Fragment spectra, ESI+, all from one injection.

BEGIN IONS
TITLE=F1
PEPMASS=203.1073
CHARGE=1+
161.0966 100 C11H13O+ loss of C2H2O
203.1073 94 C13H15O2+ precursor
175.1123 18 C12H15O+ loss of CO
185.0967 16 C13H13O+ loss of H2O
175.0760 6 C11H11O2+ loss of C2H4
145.0653 5 C10H9O+ loss of C3H6O
121.0653 5 C8H9O+ loss of C5H6O
174.0683 4
END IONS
Ion formula C13H15O2+; adduct and structure open. Observed at 14.4 min.

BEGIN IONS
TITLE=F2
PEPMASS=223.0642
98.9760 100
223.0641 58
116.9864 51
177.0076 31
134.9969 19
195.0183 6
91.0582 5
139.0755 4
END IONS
Unassigned. Observed at 13.9 min.

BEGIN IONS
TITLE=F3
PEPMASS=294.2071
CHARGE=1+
238.1447 100 C13H20NO3+ loss of C4H8
182.0821 21 C9H12NO3+
164.0712 16 C9H10NO2+
261.1495 13
276.1735 6
122.0609 6 C7H8NO+
276.2046 4
57.0708 4 C4H9+
END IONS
Ion C17H28NO3+, likely [M+H]+ of C17H27NO3; structure open. Observed at 14.4 min.

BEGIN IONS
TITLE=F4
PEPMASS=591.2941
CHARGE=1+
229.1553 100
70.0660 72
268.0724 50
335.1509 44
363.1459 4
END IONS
Not annotated. Observed at 14.4 min.

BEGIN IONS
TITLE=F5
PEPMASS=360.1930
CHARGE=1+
70.0660 100 C4H8N+
263.1398 86 C14H19N2O3+ loss of C5H7NO
360.1936 44 C19H26N3O4+ precursor
91.0550 27 C7H7+
268.3008 19
270.1497 14 C17H20NO2+ loss of C2H6N2O2
103.0395 11 C4H7O3+
300.1593 10
126.0558 8 C6H8NO2+
58.0660 5 C3H8N+
217.1343 5 C13H17N2O+
98.0609 5 C5H8NO+
154.1311 5
282.1502 4 C18H20NO2+ loss of CH6N2O2
END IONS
Ion C19H26N3O4+, likely [M+H]+ of C19H25N3O4; structure open. Observed at 12.1 min.
Ranked candidates for C19H25N3O4 [M+H]+: Pro-Pro-Phe, O=C(O)C(Cc1ccccc1)NC(=O)C1CCCN1C(=O)C1CCCN1: 8% | Pro-Phe-Pro, O=C(NC(Cc1ccccc1)C(=O)N1CCCC1C(=O)O)C1CCCN1: 6% | none of these: 86%

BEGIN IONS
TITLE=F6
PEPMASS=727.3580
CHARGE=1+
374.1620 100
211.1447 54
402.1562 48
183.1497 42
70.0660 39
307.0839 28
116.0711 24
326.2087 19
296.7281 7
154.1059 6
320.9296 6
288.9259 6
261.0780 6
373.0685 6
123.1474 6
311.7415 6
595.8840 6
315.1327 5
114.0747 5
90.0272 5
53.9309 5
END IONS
Unassigned. Observed at 14.7 min.

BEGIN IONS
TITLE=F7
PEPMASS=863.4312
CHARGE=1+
70.0660 100 C4H8N+
227.1033 87 C10H15N2O4+
326.1720 46 C15H24N3O5+
169.0977 33 C8H13N2O2+
120.0814 33 C8H10N+
199.1082 31 C9H15N2O3+
141.1026 31 C7H13N2O+
863.4323 28 C43H59N8O11+ precursor
548.2730 28 C26H38N5O8+
245.1293 18 C14H17N2O2+
217.1343 16 C13H17N2O+
223.1083 12 C11H15N2O3+
641.3317 10 C32H45N6O8+
316.1664 9 C17H22N3O3+
298.1559 8 C17H20N3O2+
445.2464 8
374.1712 8
72.0816 6 C4H10N+
244.1295 6 C10H18N3O4+
473.2408 6
219.1499 5 C13H19N2O+
247.1447 5 C14H19N2O2+
542.2620 5
END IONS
Ion C43H59N8O11+, likely [M+H]+ of C43H58N8O11; structure open. Class: Polypeptides. Observed at 10.2 min.

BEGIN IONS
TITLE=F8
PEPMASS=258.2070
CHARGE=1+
86.0972 100 C5H12N+
132.1023 77 C6H14NO2+
57.0708 23 C4H9+
127.1121 8 C8H15O+
212.2013 5 C13H26NO+ loss of CH2O2
END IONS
C14H27NO3, seen as [M+H]+. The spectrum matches Leu-C8:0, CCCCCCCC(=O)NC(CC(C)C)C(=O)O (MSI level 2). A positional isomer or stereoisomer could give the same spectrum. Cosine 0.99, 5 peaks. Observed at 13.9 min.

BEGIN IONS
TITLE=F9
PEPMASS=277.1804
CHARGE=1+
85.0292 100 C4H5O2+
175.1123 40 C12H15O+
221.1178 33 C13H17O3+ loss of C4H8
179.1072 32 C11H15O2+ loss of C6H10O
277.1803 31 C17H25O3+ precursor
57.0708 27 C4H9+
235.1696 15 C15H23O2+ loss of C2H2O
161.0966 11 C11H13O+
203.1075 8 C13H15O2+ loss of C4H10O
193.1232 7 C12H17O2+ loss of C5H8O
133.1015 7 C10H13+
END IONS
Ion formula C17H25O3+; adduct and structure open. Observed at 13.8 min.

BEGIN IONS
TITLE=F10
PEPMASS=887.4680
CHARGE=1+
70.0660 100 C4H8N+
155.0820 67 C7H11N2O2+
183.1499 67 C10H19N2O+
337.2244 66
887.4678 57 C46H63N8O10+ precursor
365.2192 46
480.2834 35
120.0815 26 C8H10N+
252.1349 26 C12H18N3O3+
136.0761 25 C8H10NO+
233.1293 21 C13H17N2O2+
217.1344 15 C13H17N2O+
261.1242 14 C14H17N2O3+
211.1449 13 C11H19N2O2+
240.1716 13 C12H22N3O2+
245.1292 12 C14H17N2O2+
86.0972 10 C5H12N+
127.0872 9 C6H11N2O+
627.3524 9 C32H47N6O7+
772.4045 8 C41H54N7O8+
390.1829 8 C23H24N3O3+
268.1661 7 C13H22N3O3+
744.4089 6
408.1915 6
528.2857 6
116.0713 5 C5H10NO2+
226.1196 4 C10H16N3O3+
115.0872 4 C5H11N2O+
END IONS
Ion C46H63N8O10+, likely [M+H]+ of C46H62N8O10; structure open. Class: Carboxylic acids and derivatives. Observed at 10.1 min.
Ranked candidates for C46H62N8O10 [M+H]+: CCC(C)C(NC(=O)C1CCCN1C(=O)CNC(=O)C1CCCN1C(=O)C(Cc1ccccc1)NC(=O)C1CCCN1C(=O)C(N)Cc1ccc(O)cc1)C(=O)N1CCCC1C(=O)O: 49% | CC(C)CC(NC(=O)C1CCCN1C(=O)CNC(=O)C1CCCN1C(=O)C(Cc1ccccc1)NC(=O)C1CCCN1C(=O)C(N)Cc1ccc(O)cc1)C(=O)N1CCCC1C(=O)O (in silico): 4% | none of these: 47%

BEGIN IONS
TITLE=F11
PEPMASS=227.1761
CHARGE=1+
86.0971 100 C5H12N+
227.1759 60 C12H23N2O2+ precursor
154.1594 23 C10H20N+ loss of C2H3NO2
182.1545 21 C11H20NO+ loss of CH3NO
199.1810 20 C11H23N2O+ loss of CO
114.0919 11 C6H12NO+
END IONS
Ion formula C12H23N2O2+; adduct and structure open. Class: Carboxylic acids and derivatives. Observed at 10.4 min.

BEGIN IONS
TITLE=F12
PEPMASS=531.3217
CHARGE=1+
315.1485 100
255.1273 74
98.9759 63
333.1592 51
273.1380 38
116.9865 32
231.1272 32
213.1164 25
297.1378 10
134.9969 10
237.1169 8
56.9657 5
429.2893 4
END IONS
No confident match or formula. Observed at 14.6 min.

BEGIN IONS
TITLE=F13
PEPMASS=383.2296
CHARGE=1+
70.0660 100 C4H8N+
229.1553 72 C11H21N2O3+
155.0820 36 C7H11N2O2+
383.2298 36 C18H31N4O5+ precursor
127.0872 23 C6H11N2O+
286.1767 20 C13H24N3O4+ loss of C5H7NO
116.0712 18 C5H10NO2+
86.0971 10 C5H12N+
72.0817 9 C4H10N+
183.1500 6 C10H19N2O+
255.1612 5 C15H19N4+
END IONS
Ion C18H31N4O5+, likely [M+H]+ of C18H30N4O5; structure open. Class: Polypeptides. Observed at 10.8 min.
Ranked candidates for C18H30N4O5 [M+H]+: CCC(C)C(NC(=O)C1CCCN1C(=O)CNC(=O)C1CCCN1)C(=O)O (in silico): 13% | CC(C)CC(NC(=O)C1CCCN1C(=O)CNC(=O)C1CCCN1)C(=O)O (in silico): 5% | none of these: 82%

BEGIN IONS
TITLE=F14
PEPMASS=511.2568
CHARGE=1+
255.1134 100 C15H15N2O2+
227.1184 80 C14H15N2O+
283.1084 37 C16H15N2O3+
70.0660 32 C4H8N+
130.0654 13 C9H8N+
229.1552 13 C11H21N2O3+
380.1614 7 C21H22N3O4+
END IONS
Ion C27H35N4O6+, likely [M+H]+ of C27H34N4O6; structure open. Observed at 11.7 min.

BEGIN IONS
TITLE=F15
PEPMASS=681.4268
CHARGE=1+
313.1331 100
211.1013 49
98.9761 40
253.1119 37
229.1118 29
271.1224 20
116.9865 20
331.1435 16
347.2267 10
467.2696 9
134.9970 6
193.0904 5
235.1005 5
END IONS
No annotation. Observed at 14.0 min.

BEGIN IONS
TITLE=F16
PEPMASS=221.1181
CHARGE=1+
221.1179 100 C13H17O3+ precursor
165.0550 28 C9H9O3+ loss of C4H8
137.0601 23 C8H9O2+ loss of C5H8O
193.1230 23 C12H17O2+ loss of CO
57.0708 16 C4H9+
161.0967 10 C11H13O+ loss of C2H4O2
73.0477 9
175.1122 9 C12H15O+ loss of CH2O2
91.0580 8
179.1070 7 C11H15O2+ loss of C2H2O
151.1122 7 C10H15O+ loss of C3H2O2
125.0603 6 C7H9O2+ loss of C6H8O
85.0292 5 C4H5O2+
98.9759 3
147.1170 3 C11H15+ loss of C2H2O3
133.1015 3 C10H13+ loss of C3H4O3
111.0447 2 C6H7O2+
83.0863 2 C6H11+
121.0651 2 C8H9O+
116.9867 2
107.0864 2 C8H11+
95.0862 2 C7H11+
105.0704 2 C8H9+
169.1568 1
91.0553 1 C7H7+
151.0758 1 C9H11O2+ loss of C4H6O
83.0718 1
100.1119 1
END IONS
Ion formula C13H17O3+; adduct and structure open. Observed at 14.3 min.

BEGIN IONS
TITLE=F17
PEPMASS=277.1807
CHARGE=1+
179.1073 100 C11H15O2+ loss of C6H10O
57.0708 57 C4H9+
277.1806 55 C17H25O3+ precursor
221.1178 40 C13H17O3+ loss of C4H8
193.1228 16 C12H17O2+ loss of C5H8O
235.1701 6 C15H23O2+ loss of C2H2O
123.0447 6 C7H7O2+
175.1122 6 C12H15O+
137.0600 5 C8H9O2+
END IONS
Ion formula C17H25O3+; adduct and structure open. Observed at 14.2 min.

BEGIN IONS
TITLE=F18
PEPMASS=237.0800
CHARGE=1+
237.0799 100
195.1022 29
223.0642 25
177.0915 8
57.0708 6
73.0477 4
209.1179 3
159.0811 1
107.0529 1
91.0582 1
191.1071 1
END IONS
Unknown. Observed at 13.2 min.

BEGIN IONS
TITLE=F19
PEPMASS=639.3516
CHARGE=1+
201.1391 100 C13H17N2+
70.0660 71 C4H8N+
257.1290 67 C15H17N2O2+
132.0812 64 C9H10N+
229.1341 50 C14H17N2O+
639.3519 27 C33H47N6O7+ precursor
72.0816 27 C4H10N+
229.1547 21 C11H21N2O3+
395.2298 19 C19H31N4O5+
86.0972 17 C5H12N+
167.0820 16 C8H11N2O2+
84.0816 15 C5H10N+
411.2028 12 C19H29N3O7+•
183.1497 9 C10H19N2O+
120.0813 8 C8H10N+
298.1764 8 C14H24N3O4+
200.1396 7 C9H18N3O2+
169.1340 6 C9H17N2O+
139.0869 5 C7H11N2O+
244.1293 5 C10H18N3O4+
542.2982 4 C28H40N5O6+ loss of C5H7NO
211.1444 4 C11H19N2O2+
END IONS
Ion C33H47N6O7+, likely [M+H]+ of C33H46N6O7; structure open. Observed at 10.3 min.

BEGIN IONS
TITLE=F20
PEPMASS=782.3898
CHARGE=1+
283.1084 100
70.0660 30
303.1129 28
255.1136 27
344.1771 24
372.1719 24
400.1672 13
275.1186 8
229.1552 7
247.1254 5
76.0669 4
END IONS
No confident match or formula. Observed at 13.9 min.

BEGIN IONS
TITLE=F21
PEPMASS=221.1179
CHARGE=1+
85.0292 100 C4H5O2+
175.1123 50 C12H15O+ loss of CH2O2
221.1179 21 C13H17O3+ precursor
161.0965 17 C11H13O+ loss of C2H4O2
203.1073 11 C13H15O2+ loss of H2O
133.1016 10 C10H13+ loss of C3H4O3
57.0708 8 C4H9+
160.0887 7
73.0476 7
91.0581 7
57.0344 5 C3H5O+
165.0551 5 C9H9O3+ loss of C4H8
147.1172 5 C11H15+ loss of C2H2O3
188.0839 4
END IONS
Ion formula C13H17O3+; adduct and structure open. Observed at 13.8 min.

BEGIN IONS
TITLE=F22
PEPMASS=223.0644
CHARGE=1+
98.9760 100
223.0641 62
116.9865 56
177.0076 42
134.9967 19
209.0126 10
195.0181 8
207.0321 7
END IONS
No confident match or formula. Observed at 13.4 min.

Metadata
Species: Pseudomonas frederiksbergensis
MS platform: Q Exactive
Preparation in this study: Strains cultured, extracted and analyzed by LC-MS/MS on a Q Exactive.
Strain: OS210
Project: Tiny Earth JGI strains Batch 1
Repository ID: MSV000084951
